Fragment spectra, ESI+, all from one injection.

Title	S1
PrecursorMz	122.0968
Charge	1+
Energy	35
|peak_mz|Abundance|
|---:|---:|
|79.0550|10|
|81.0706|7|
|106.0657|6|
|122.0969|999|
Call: The ion is C8H12N+. Confidence 0.99. Observed at 16.4 min.
Peak assignments: 79.0550 C6H7+ | 81.0706 C6H9+ | 106.0657 C7H8N+ | 122.0969 C8H12N+ (precursor)

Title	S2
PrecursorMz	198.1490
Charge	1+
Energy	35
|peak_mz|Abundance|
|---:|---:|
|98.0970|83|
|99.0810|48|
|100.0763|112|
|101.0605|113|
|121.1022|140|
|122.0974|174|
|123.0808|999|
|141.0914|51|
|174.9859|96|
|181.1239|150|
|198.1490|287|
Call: The ion is C11H20NO2+. Confidence 1.00. Observed at 16.6 min.
Peak assignments: 98.0970 C6H12N+ | 99.0810 C6H11O+ | 100.0763 C5H10NO+ | 101.0605 C5H9O2+ | 121.1022 C9H13+ | 122.0974 C8H12N+ | 123.0808 C8H11O+ | 141.0914 C8H13O2+ | 181.1239 C11H17O2+ | 198.1490 C11H20NO2+ (precursor)

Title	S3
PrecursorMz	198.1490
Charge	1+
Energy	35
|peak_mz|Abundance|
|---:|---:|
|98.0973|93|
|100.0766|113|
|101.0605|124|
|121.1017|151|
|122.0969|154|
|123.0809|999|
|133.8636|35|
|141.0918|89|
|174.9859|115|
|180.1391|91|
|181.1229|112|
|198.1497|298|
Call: The ion is C11H20NO2+. Confidence 1.00. Observed at 16.3 min.
Peak assignments: 98.0973 C6H12N+ | 100.0766 C5H10NO+ | 101.0605 C5H9O2+ | 121.1017 C9H13+ | 122.0969 C8H12N+ | 123.0809 C8H11O+ | 141.0918 C8H13O2+ | 180.1391 C11H18NO+ | 181.1229 C11H17O2+ | 198.1497 C11H20NO2+ (precursor)

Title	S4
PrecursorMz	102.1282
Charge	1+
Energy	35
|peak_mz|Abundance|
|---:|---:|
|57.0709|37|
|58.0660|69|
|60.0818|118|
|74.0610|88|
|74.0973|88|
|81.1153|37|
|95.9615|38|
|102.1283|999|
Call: The ion is C6H16N+. Likely class: Organonitrogen compounds. Confidence 1.00. Observed at 16.6 min.
Peak assignments: 57.0709 C4H9+ | 58.0660 C3H8N+ | 60.0818 C3H10N+ | 74.0973 C4H12N+ | 102.1283 C6H16N+ (precursor)

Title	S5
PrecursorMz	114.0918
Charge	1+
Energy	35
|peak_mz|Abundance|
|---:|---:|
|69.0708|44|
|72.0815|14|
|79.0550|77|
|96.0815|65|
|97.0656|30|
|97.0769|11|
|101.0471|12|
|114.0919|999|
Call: The ion is C6H12NO+. Confidence 1.00. Observed at 16.4 min.
Peak assignments: 69.0708 C5H9+ | 72.0815 C4H10N+ | 79.0550 C6H7+ | 96.0815 C6H10N+ | 97.0656 C6H9O+ | 114.0919 C6H12NO+ (precursor)

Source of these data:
Sample origin: Mus musculus
Acquired on: Thermo Q Exactive Orbitrap
Preparation in this study: Cells rinsed in ice-cold ammonium acetate, extracted with 80% methanol, dried, resuspended in water/acetonitrile; ZIC-pHILIC HILIC column, Q-Exactive, polarity switching, MS1 resolution 70,000.
Material: primary NK cells from spleen
Treatment: IL-2 and IL-15 stimulation
Title: Primary human and mouse NK cell metabolomics
